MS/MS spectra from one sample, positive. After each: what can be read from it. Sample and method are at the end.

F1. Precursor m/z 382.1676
mz 382.1648 abund 999 "C17H29NNaO5S+ (precursor)", mz 186.0190 abund 328, mz 237.1457 abund 272 "C12H22NaO3+ (C5H7NO2S lost)",
mz 152.0314 abund 240 "C5H7NNaO3+", mz 253.1218 abund 145 "C12H22NaO2S+ (C5H7NO3 lost)", mz 151.1484 abund 106 "C11H19+",
mz 219.1354 abund 72 "C12H20NaO2+ (C5H9NO3S lost)", mz 109.1013 abund 60 "C8H13+", mz 346.1974 abund 59,
mz 364.1552 abund 57 "C17H27NNaO4S+ (H2O lost)", mz 95.0860 abund 56 "C7H11+", mz 320.2211 abund 56,
mz 266.2102 abund 53, mz 340.1561 abund 53, mz 91.8795 abund 43
-> Ion C17H29NNaO5S+, likely [M+Na]+ of C17H29NO5S; structure open. Class: Carboxylic acids and derivatives. (p = 0.95). It comes off at 45.5 min.

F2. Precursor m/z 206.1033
mz 73.0291 abund 999 "C3H5O2+ (C5H11NO3 lost)", mz 160.0965 abund 881 "C7H14NO3+ (CH2O2 lost)", mz 206.1020 abund 395 "C8H16NO5+ (precursor)",
mz 88.0761 abund 145 "C4H10NO+ (C4H6O4 lost)", mz 114.0913 abund 88 "C6H12NO+ (C2H4O4 lost)", mz 134.0813 abund 68 "C5H12NO3+ (C3H4O2 lost)",
mz 188.0909 abund 51 "C8H14NO4+ (H2O lost)"
-> Ion C8H16NO5+, likely [M+H]+ of C8H15NO5; structure open. Class: Carboxylic acids and derivatives. (p = 0.89). It comes off at 45.5 min.
Chance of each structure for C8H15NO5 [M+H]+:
- O=COCCN(CCO)CCOC=O (in silico): 0.12
- other: 0.88

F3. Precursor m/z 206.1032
mz 73.0291 abund 999 "C3H5O2+ (C5H11NO3 lost)", mz 160.0966 abund 863 "C7H14NO3+ (CH2O2 lost)", mz 206.1016 abund 441 "C8H16NO5+ (precursor)",
mz 88.0762 abund 151 "C4H10NO+ (C4H6O4 lost)", mz 114.0912 abund 90 "C6H12NO+ (C2H4O4 lost)", mz 91.8783 abund 44,
mz 100.9228 abund 43, mz 152.8438 abund 42
-> Ion C8H16NO5+, likely [M+H]+ of C8H15NO5; structure open. Class: Carboxylic acids and derivatives. (p = 0.88). It comes off at 45.6 min.
Chance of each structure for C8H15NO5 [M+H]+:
- O=COCCN(CCO)CCOC=O (in silico): 0.12
- other: 0.88

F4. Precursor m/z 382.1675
mz 382.1649 abund 999 "C17H29NNaO5S+ (precursor)", mz 186.0188 abund 329, mz 237.1464 abund 280,
mz 152.0317 abund 269 "C5H7NNaO3+", mz 151.1476 abund 88 "C11H19+", mz 253.1253 abund 56,
mz 50.0051 abund 37
-> Ion C17H29NNaO5S+, likely [M+Na]+ of C17H29NO5S; structure open. Class: Carboxylic acids and derivatives. (p = 0.96). It comes off at 45.5 min.

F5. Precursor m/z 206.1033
mz 73.0291 abund 999 "C3H5O2+ (C5H11NO3 lost)", mz 160.0963 abund 687 "C7H14NO3+ (CH2O2 lost)", mz 206.1018 abund 371 "C8H16NO5+ (precursor)",
mz 88.0762 abund 141 "C4H10NO+ (C4H6O4 lost)", mz 114.0913 abund 113 "C6H12NO+ (C2H4O4 lost)", mz 117.8838 abund 52
-> Ion C8H16NO5+, likely [M+H]+ of C8H15NO5; structure open. Class: Carboxylic acids and derivatives. (p = 0.89). It comes off at 45.6 min.
Chance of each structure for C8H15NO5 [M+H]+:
- O=COCCN(CCO)CCOC=O (in silico): 0.12
- other: 0.88

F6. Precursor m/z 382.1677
mz 382.1646 abund 999 "C17H29NNaO5S+ (precursor)", mz 186.0193 abund 339, mz 152.0316 abund 295 "C5H7NNaO3+",
mz 237.1460 abund 241, mz 151.1477 abund 114 "C11H19+", mz 346.2004 abund 107,
mz 253.1224 abund 91 "C12H22NaO2S+ (C5H7NO3 lost)", mz 260.2010 abund 90, mz 266.2107 abund 85,
mz 320.2206 abund 81, mz 113.0595 abund 81 "C6H9O2+", mz 340.1551 abund 79 "C15H27NNaO4S+ (C2H2O lost)",
mz 354.8098 abund 64
-> Ion C17H29NNaO5S+, likely [M+Na]+ of C17H29NO5S; structure open. (p = 0.97). It comes off at 45.5 min.

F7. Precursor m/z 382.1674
mz 382.1646 abund 999 "C17H29NNaO5S+ (precursor)", mz 186.0194 abund 368, mz 152.0317 abund 316 "C5H7NNaO3+",
mz 237.1446 abund 306 "C12H22NaO3+ (C5H7NO2S lost)", mz 253.1219 abund 150 "C12H22NaO2S+ (C5H7NO3 lost)", mz 151.1477 abund 114 "C11H19+",
mz 95.0859 abund 99 "C7H11+", mz 219.1337 abund 79 "C12H20NaO2+ (C5H9NO3S lost)", mz 340.1544 abund 65 "C15H27NNaO4S+ (C2H2O lost)",
mz 113.0596 abund 58 "C6H9O2+", mz 300.7254 abund 48, mz 175.0459 abund 47,
mz 266.2105 abund 45, mz 81.0701 abund 44 "C6H9+", mz 154.1345 abund 44,
mz 127.1204 abund 42, mz 225.9454 abund 39, mz 76.9654 abund 38
-> Ion C17H29NNaO5S+, likely [M+Na]+ of C17H29NO5S; structure open. Class: Carboxylic acids and derivatives. (p = 0.94). It comes off at 45.6 min.

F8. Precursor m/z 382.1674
mz 382.1647 abund 999 "C17H29NNaO5S+ (precursor)", mz 237.1458 abund 366 "C12H22NaO3+ (C5H7NO2S lost)", mz 186.0190 abund 362,
mz 152.0312 abund 259 "C5H7NNaO3+", mz 253.1227 abund 162 "C12H22NaO2S+ (C5H7NO3 lost)", mz 151.1475 abund 124 "C11H19+",
mz 294.1488 abund 80, mz 219.1356 abund 76 "C12H20NaO2+ (C5H9NO3S lost)", mz 113.0599 abund 74 "C6H9O2+",
mz 227.9620 abund 56, mz 221.9795 abund 52, mz 69.0707 abund 47 "C5H9+",
mz 55.9977 abund 37
-> Ion C17H29NNaO5S+, likely [M+Na]+ of C17H29NO5S; structure open. Class: Carboxylic acids and derivatives. (p = 0.95). It comes off at 45.6 min.

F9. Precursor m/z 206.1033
mz 73.0291 abund 999 "C3H5O2+ (C5H11NO3 lost)", mz 160.0965 abund 774 "C7H14NO3+ (CH2O2 lost)", mz 206.1019 abund 300 "C8H16NO5+ (precursor)",
mz 88.0761 abund 135 "C4H10NO+ (C4H6O4 lost)", mz 114.0914 abund 56 "C6H12NO+ (C2H4O4 lost)", mz 134.0811 abund 47 "C5H12NO3+ (C3H4O2 lost)"
-> Ion C8H16NO5+, likely [M+H]+ of C8H15NO5; structure open. (p = 0.89). It comes off at 45.5 min.
Chance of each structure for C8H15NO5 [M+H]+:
- O=COCCN(CCO)CCOC=O (in silico): 0.12
- other: 0.88

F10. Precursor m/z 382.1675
mz 382.1647 abund 999 "C17H29NNaO5S+ (precursor)", mz 186.0191 abund 427, mz 237.1451 abund 387 "C12H22NaO3+ (C5H7NO2S lost)",
mz 152.0315 abund 310 "C5H7NNaO3+", mz 253.1231 abund 138 "C12H22NaO2S+ (C5H7NO3 lost)", mz 151.1480 abund 109 "C11H19+",
mz 340.1541 abund 68 "C15H27NNaO4S+ (C2H2O lost)", mz 113.0599 abund 62 "C6H9O2+", mz 294.1492 abund 59,
mz 95.0858 abund 56 "C7H11+", mz 372.8425 abund 54, mz 323.8315 abund 51,
mz 182.1487 abund 48, mz 51.0412 abund 36
-> Ion C17H29NNaO5S+, likely [M+Na]+ of C17H29NO5S; structure open. Class: Carboxylic acids and derivatives. (p = 0.96). It comes off at 45.6 min.

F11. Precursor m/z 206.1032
mz 73.0291 abund 999 "C3H5O2+ (C5H11NO3 lost)", mz 160.0964 abund 799 "C7H14NO3+ (CH2O2 lost)", mz 206.1017 abund 362 "C8H16NO5+ (precursor)",
mz 88.0762 abund 130 "C4H10NO+ (C4H6O4 lost)", mz 134.0805 abund 56 "C5H12NO3+ (C3H4O2 lost)", mz 114.0912 abund 41 "C6H12NO+ (C2H4O4 lost)"
-> Ion C8H16NO5+, likely [M+H]+ of C8H15NO5; structure open. Class: Carboxylic acids and derivatives. (p = 0.89). It comes off at 45.6 min.
Chance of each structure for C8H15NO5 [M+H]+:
- O=COCCN(CCO)CCOC=O (in silico): 0.12
- other: 0.88

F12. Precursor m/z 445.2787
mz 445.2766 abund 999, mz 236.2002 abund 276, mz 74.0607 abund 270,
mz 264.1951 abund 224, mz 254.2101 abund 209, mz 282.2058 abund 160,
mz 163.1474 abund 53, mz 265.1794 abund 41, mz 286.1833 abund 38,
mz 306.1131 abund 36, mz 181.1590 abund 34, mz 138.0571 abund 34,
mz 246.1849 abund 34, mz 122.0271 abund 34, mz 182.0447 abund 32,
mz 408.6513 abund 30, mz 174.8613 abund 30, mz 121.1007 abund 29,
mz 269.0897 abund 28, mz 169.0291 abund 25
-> No confident match or formula. It comes off at 45.6 min.

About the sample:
Organism: Streptomyces coelicolor
Mass spectrometer: Diones UltiMate 3000
Preparation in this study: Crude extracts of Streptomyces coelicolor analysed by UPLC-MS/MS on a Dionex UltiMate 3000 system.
Study: Streptomyces data August 2019
